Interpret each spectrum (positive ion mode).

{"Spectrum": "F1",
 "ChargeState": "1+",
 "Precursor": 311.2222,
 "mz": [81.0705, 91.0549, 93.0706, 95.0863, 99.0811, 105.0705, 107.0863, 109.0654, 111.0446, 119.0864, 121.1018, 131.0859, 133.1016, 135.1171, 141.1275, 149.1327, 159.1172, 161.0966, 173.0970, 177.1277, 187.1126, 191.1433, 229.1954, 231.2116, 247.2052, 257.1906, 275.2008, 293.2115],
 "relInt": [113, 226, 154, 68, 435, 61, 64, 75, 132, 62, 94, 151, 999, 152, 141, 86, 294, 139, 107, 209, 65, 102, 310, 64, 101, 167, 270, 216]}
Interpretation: Ion formula C18H31O4+; adduct and structure open. Retention 322 s.
Fragment ions: 81.0705 = C6H9+; 91.0549 = C7H7+; 93.0706 = C7H9+; 95.0863 = C7H11+; 99.0811 = C6H11O+; 105.0705 = C8H9+; 107.0863 = C8H11+; 109.0654 = C7H9O+; 111.0446 = C6H7O2+; 119.0864 = C9H11+; 121.1018 = C9H13+; 131.0859 = C10H11+; 133.1016 = C10H13+; 135.1171 = C10H15+; 141.1275 = C9H17O+; 149.1327 = C11H17+; 159.1172 = C12H15+; 161.0966 = C11H13O+; 177.1277 = C12H17O+; 191.1433 = C13H19O+; 229.1954 = C17H25+; 231.2116 = C17H27+; 257.1906 = C18H25O+

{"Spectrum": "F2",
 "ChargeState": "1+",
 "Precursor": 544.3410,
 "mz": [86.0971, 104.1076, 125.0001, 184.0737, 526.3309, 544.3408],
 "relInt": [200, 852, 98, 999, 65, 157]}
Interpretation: LPC 20:4, C28H50NO7P, [M+H]+; lysophosphatidylcholine by its class-specific fragments. Retention 332 s.
Fragment ions: 86.0971 = C5H12N+; 104.1076 = C5H14NO+; 125.0001 = C2H6O4P+; 184.0737 = C5H15NO4P+; 526.3309 = C28H49NO6P+; 544.3408 = precursor

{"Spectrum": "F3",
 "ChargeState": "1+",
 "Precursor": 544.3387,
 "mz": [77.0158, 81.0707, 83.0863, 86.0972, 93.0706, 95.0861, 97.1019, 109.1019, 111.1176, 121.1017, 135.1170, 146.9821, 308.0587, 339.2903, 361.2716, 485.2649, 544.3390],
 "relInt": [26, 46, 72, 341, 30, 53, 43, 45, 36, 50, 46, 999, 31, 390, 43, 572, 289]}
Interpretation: C26H52NNaO7P+; most likely C26H52NO7P as [M+Na]+. No structure assigned. Likely class: Glycerophospholipids. Retention 350 s.
Fragment ions: 81.0707 = C6H9+; 83.0863 = C6H11+; 86.0972 = C5H12N+; 95.0861 = C7H11+; 97.1019 = C7H13+; 109.1019 = C8H13+; 121.1017 = C9H13+; 135.1170 = C10H15+; 146.9821 = C2H5NaO4P+; 339.2903 = C21H39O3+; 485.2649 = C23H43NaO7P+; 544.3390 = precursor

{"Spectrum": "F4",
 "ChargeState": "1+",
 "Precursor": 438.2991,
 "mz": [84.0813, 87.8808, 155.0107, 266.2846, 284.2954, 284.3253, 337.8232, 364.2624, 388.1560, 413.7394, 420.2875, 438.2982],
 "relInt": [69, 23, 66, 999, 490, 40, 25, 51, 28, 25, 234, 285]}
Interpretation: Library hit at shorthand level: LPE O-16:1 | C21H44NO6P | [M+H]+. Retention 361 s.
Fragment ions: 84.0813 = C5H10N+; 155.0107 = C3H8O5P+; 284.2954 = C18H38NO+; 364.2624 = C18H39NO4P+; 438.2982 = precursor

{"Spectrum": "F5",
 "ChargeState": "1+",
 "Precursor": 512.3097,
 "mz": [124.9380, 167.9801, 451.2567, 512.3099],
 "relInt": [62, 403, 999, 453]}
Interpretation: Unassigned. Retention 408 s.

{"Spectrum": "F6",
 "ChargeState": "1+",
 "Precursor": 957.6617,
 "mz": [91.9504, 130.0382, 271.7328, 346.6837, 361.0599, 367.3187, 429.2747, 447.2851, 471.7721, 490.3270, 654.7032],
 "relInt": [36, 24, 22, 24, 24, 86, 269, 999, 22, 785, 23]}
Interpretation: No confident match or formula. Retention 409 s.

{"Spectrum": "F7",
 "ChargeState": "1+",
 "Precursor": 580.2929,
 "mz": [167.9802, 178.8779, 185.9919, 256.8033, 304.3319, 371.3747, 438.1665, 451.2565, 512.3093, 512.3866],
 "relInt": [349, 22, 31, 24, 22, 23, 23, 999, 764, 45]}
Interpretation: No annotation. Retention 410 s.

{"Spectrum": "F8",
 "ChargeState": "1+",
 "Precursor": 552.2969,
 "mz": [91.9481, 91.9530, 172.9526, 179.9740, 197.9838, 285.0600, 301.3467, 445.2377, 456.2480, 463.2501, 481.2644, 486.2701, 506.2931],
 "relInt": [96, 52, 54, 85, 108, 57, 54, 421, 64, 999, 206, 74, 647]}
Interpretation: Unknown. Retention 410 s.

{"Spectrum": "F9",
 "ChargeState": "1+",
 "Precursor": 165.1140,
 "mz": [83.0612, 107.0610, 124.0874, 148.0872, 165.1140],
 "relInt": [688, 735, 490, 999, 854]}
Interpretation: Ion formula C8H13N4+; adduct and structure open. Retention 521 s.
Fragment ions: 83.0612 = C4H7N2+; 107.0610 = C6H7N2+; 124.0874 = C6H10N3+; 148.0872 = C8H10N3+; 165.1140 = precursor

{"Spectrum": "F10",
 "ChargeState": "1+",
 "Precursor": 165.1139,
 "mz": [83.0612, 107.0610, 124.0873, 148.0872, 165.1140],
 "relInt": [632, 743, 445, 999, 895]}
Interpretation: Ion formula C8H13N4+; adduct and structure open. Retention 527 s.
Fragment ions: 83.0612 = C4H7N2+; 107.0610 = C6H7N2+; 124.0873 = C6H10N3+; 148.0872 = C8H10N3+; 165.1140 = precursor

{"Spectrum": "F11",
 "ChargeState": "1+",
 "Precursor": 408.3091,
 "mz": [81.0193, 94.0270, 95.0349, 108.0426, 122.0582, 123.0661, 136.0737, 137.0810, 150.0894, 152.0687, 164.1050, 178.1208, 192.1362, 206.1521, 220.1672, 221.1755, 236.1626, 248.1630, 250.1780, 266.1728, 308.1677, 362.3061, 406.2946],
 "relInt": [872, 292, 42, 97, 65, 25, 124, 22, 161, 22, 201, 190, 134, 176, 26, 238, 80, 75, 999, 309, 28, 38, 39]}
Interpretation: No annotation. Retention 536 s.

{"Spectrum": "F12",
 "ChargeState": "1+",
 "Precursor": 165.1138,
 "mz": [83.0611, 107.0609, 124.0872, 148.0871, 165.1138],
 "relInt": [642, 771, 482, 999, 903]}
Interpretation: Ion formula C8H13N4+; adduct and structure open. Retention 537 s.
Fragment ions: 83.0611 = C4H7N2+; 107.0609 = C6H7N2+; 124.0872 = C6H10N3+; 148.0871 = C8H10N3+; 165.1138 = precursor

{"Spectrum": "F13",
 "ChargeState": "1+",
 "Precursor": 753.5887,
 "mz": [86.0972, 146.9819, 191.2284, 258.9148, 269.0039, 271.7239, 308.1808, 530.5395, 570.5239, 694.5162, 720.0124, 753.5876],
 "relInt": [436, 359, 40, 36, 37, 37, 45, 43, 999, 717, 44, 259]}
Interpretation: [M+Na]+ of SM 36:1;O2, C41H83N2O6P. Retention 540 s.
Fragment ions: 86.0972 = C5H12N+; 146.9819 = C2H5NaO4P+; 570.5239 = C36H69NNaO2+; 694.5162 = C38H74NNaO6P+; 753.5876 = precursor

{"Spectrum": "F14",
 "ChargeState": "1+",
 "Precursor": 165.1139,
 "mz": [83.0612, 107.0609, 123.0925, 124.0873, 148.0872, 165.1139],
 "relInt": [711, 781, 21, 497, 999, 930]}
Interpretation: Ion formula C8H13N4+; adduct and structure open. Retention 542 s.
Fragment ions: 83.0612 = C4H7N2+; 107.0609 = C6H7N2+; 124.0873 = C6H10N3+; 148.0872 = C8H10N3+; 165.1139 = precursor

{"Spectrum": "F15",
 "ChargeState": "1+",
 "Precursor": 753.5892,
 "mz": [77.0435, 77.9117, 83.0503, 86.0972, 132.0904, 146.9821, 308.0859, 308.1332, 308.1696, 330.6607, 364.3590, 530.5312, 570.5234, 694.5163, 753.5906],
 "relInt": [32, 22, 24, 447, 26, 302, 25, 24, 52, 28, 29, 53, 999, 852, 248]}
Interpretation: [M+Na]+ of SM 36:1;O2, C41H83N2O6P. Retention 545 s.
Fragment ions: 86.0972 = C5H12N+; 146.9821 = C2H5NaO4P+; 570.5234 = C36H69NNaO2+; 694.5163 = C38H74NNaO6P+; 753.5906 = precursor

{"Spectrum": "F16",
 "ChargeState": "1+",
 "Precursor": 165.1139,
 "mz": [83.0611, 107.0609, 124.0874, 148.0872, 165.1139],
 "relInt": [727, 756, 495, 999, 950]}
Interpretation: Ion formula C8H13N4+; adduct and structure open. Retention 547 s.
Fragment ions: 83.0611 = C4H7N2+; 107.0609 = C6H7N2+; 124.0874 = C6H10N3+; 148.0872 = C8H10N3+; 165.1139 = precursor

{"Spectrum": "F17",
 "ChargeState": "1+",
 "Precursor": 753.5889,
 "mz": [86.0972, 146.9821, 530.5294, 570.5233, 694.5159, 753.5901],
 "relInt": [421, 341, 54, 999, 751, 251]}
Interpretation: [M+Na]+ of SM 36:1;O2, C41H83N2O6P. Retention 550 s.
Fragment ions: 86.0972 = C5H12N+; 146.9821 = C2H5NaO4P+; 530.5294 = C34H69NNaO+; 570.5233 = C36H69NNaO2+; 753.5901 = precursor

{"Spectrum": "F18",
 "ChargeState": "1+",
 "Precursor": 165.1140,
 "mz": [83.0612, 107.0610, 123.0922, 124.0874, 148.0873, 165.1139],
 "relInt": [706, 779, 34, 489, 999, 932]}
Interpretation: Ion formula C8H13N4+; adduct and structure open. Retention 552 s.
Fragment ions: 83.0612 = C4H7N2+; 107.0610 = C6H7N2+; 124.0874 = C6H10N3+; 148.0873 = C8H10N3+; 165.1139 = precursor

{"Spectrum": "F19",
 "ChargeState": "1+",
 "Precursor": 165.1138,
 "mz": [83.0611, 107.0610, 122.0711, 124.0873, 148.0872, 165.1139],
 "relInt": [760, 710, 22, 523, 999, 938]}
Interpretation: Ion formula C8H13N4+; adduct and structure open. Retention 557 s.
Fragment ions: 83.0611 = C4H7N2+; 107.0610 = C6H7N2+; 124.0873 = C6H10N3+; 148.0872 = C8H10N3+; 165.1139 = precursor

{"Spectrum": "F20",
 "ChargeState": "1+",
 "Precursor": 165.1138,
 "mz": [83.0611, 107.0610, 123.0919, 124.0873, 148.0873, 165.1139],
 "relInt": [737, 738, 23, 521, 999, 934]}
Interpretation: Ion formula C8H13N4+; adduct and structure open. Retention 563 s.
Fragment ions: 83.0611 = C4H7N2+; 107.0610 = C6H7N2+; 124.0873 = C6H10N3+; 148.0873 = C8H10N3+; 165.1139 = precursor

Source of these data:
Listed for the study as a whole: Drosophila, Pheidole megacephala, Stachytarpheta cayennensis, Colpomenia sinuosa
Acquired on: Q Exactive
Sample metadata: latitude and longitude as deposited: 21.63 N, 158.05 W; extract: methanol-water (4:1); material: insect; method: C18 reverse phase, positive mode, Q Exactive
Project: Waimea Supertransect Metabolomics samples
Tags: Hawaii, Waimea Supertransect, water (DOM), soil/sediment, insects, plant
